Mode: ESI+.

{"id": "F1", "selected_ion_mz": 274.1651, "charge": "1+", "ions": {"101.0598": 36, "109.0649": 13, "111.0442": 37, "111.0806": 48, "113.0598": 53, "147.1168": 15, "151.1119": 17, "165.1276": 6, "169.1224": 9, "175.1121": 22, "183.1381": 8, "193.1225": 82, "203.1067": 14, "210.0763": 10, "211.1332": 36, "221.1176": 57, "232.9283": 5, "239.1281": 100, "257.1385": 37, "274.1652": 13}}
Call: Ion C13H24NO5+, likely [M+NH4]+ of C13H20O5; structure open. Retention time: 2.8 min.
Candidates for C13H20O5 [M+NH4]+, with the chance of each: CC1CC(C)(C2OC(=O)C(C)C(O)C2C)OC1=O: 0.37; CC(=O)C1(C)CC2(O)CC(C)(C(C)=O)OC2(C)O1: 0.08; not listed: 0.55

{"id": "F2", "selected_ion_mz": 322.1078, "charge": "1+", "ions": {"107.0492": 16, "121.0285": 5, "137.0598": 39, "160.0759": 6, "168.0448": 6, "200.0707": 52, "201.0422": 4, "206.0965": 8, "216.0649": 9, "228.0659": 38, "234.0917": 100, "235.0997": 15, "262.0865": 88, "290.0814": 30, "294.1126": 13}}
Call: The ion is C19H16NO4+. Retention time: 3.4 min.

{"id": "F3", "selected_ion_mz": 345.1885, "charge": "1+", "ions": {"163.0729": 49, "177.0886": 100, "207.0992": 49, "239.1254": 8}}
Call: The ion is C13H25N6O5+. Another ion of the same compound would help confirm this. Retention time: 3.1 min.

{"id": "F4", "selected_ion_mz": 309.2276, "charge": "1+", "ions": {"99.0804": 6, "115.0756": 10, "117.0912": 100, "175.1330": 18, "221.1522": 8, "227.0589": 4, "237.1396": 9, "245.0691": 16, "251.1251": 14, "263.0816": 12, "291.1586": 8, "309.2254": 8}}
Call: Ion C15H33O6+, likely [M+H]+ of C15H32O6; structure open. Retention time: 2.9 min.
Candidates for C15H32O6 [M+H]+, with the chance of each: PPG (5), CC(O)COC(C)COC(C)COC(C)COC(C)CO: 0.26; OCCCOCCCOCCCOCCCOCCCO: 0.06; CC(O)COCC(C)OC(C)COCC(C)OC(C)CO: 0.05; COC(C)COCC(C)OCCOC(C)COCC(C)O: 0.03; not listed: 0.60

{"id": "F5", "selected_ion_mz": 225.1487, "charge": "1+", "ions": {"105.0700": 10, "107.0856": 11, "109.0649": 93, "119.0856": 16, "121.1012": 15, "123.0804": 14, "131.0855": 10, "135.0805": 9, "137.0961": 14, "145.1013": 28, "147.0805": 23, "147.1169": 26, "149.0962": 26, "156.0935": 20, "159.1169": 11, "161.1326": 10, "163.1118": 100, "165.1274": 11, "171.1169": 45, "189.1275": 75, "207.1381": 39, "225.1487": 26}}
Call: Ion C13H21O3+, likely [M+H]+ of C13H20O3; structure open. Retention time: 2.8 min.

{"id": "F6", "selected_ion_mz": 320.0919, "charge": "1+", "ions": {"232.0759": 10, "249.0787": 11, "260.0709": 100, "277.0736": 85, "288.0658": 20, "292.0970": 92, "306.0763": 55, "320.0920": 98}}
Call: The ion is C19H14NO4+. Retention time: 3.4 min.

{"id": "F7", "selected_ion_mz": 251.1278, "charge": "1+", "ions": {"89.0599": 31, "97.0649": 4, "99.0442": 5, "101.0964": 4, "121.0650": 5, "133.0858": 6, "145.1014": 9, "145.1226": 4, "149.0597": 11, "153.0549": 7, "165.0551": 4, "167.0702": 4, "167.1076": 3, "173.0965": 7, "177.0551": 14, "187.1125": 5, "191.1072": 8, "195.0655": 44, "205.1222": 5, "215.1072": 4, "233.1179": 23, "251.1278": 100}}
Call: The ion is C14H19O4+. Retention time: 3.0 min.

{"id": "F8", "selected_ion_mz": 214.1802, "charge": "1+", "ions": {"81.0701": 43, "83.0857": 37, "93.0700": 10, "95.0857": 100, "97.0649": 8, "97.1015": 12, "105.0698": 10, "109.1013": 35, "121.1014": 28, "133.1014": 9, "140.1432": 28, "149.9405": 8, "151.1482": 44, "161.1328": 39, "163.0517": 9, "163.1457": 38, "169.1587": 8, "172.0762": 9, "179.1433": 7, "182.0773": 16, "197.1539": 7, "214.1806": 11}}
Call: The ion is C12H24NO2+. Retention time: 3.4 min.

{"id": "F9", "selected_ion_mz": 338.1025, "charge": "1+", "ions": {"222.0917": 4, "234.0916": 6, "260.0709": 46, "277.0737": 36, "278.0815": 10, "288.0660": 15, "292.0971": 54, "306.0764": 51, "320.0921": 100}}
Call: Ion C19H16NO5+, likely [M+H]+ of C19H15NO5; structure open. Retention time: 3.4 min.
Candidates for C19H15NO5 [M+H]+, with the chance of each: COC(=O)C(=Cc1ccc(O)cc1)c1[nH]c2ccccc2c1C(=O)O: 0.10; not listed: 0.90

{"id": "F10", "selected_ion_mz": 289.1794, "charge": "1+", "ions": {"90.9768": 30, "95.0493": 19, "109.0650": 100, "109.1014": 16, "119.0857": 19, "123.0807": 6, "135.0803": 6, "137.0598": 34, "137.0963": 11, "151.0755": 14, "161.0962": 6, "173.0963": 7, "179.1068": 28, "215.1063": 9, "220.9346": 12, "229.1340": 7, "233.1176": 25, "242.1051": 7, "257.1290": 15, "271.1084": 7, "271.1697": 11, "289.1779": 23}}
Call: The ion is C18H25O3+. Retention time: 3.4 min.

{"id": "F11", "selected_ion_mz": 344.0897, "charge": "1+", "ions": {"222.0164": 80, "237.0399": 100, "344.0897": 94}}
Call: The ion is C19H15NNaO4+. Another ion of the same compound would help confirm this. Retention time: 3.4 min.

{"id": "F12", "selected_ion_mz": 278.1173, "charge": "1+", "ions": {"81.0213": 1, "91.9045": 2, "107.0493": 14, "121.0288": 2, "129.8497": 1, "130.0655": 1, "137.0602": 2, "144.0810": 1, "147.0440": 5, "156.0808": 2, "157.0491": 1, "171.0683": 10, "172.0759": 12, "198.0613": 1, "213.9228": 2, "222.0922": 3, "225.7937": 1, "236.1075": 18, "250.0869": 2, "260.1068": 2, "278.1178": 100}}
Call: The ion is C18H16NO2+. Retention time: 3.4 min.

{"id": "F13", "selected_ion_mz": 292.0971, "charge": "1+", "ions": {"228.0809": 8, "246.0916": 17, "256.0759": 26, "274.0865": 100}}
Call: Ion C18H14NO3+, likely [M+H]+ of C18H13NO3; structure open. Retention time: 3.3 min.

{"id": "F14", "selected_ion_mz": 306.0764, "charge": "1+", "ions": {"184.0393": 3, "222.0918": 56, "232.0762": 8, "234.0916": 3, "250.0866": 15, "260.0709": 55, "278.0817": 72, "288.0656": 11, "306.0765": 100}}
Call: Ion C18H12NO4+, likely [M+H]+ of C18H11NO4; structure open. Retention time: 3.1 min.

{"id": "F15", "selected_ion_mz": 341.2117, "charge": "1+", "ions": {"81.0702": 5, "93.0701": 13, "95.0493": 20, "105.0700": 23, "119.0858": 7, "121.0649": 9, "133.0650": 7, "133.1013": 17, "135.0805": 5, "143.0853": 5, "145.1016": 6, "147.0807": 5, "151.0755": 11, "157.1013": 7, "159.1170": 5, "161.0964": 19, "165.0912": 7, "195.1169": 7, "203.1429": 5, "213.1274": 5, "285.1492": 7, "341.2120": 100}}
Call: The ion is C22H29O3+. Retention time: 3.2 min.

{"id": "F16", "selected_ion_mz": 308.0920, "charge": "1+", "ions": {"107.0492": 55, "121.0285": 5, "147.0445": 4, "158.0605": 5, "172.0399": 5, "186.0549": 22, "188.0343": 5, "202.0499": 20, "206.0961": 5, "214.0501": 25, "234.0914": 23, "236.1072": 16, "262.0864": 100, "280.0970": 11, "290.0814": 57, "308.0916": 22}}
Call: Ion C18H14NO4+, likely [M+H]+ of C18H13NO4; structure open. Retention time: 2.9 min.

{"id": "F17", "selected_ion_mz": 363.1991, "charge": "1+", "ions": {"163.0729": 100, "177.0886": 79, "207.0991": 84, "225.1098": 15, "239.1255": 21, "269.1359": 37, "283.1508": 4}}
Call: Ion C13H27N6O6+, likely [M+H]+ of C13H26N6O6; structure open. Likely class: Organonitrogen compounds. Retention time: 2.8 min.
Candidates for C13H26N6O6 [M+H]+, with the chance of each: COCN(CO)c1nc(N(CO)COC)nc(N(COC)COC)n1: 0.46; COCN(COC)c1nc(N(CO)CO)nc(N(COC)COC)n1: 0.23; not listed: 0.31

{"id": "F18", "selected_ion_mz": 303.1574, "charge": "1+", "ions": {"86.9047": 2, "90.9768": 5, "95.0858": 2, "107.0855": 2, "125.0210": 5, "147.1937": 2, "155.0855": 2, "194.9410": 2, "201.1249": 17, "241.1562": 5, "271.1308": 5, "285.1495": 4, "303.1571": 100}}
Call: The ion is C16H24NaO4+. Retention time: 3.3 min.

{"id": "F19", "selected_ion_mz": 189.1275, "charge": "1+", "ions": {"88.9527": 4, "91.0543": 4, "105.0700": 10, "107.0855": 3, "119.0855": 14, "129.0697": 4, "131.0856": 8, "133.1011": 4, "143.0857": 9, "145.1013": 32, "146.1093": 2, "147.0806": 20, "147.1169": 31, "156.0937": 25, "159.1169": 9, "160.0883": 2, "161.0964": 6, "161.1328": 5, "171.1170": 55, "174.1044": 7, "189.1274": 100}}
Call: The ion is C13H17O+. Retention time: 2.8 min.

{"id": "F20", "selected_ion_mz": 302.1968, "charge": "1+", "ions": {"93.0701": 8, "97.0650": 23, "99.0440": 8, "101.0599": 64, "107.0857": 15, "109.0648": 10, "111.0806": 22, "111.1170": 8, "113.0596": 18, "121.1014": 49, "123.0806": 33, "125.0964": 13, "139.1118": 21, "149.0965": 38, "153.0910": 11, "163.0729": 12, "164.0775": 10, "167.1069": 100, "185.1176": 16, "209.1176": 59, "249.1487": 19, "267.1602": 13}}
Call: Ion C15H28NO5+, likely [M+NH4]+ of C15H24O5; structure open. Retention time: 3.0 min.

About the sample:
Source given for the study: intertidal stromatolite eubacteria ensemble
Mass spectrometer: Q Exactive
Preparation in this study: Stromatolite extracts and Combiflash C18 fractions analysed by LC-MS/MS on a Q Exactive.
Setting: intertidal pool
Data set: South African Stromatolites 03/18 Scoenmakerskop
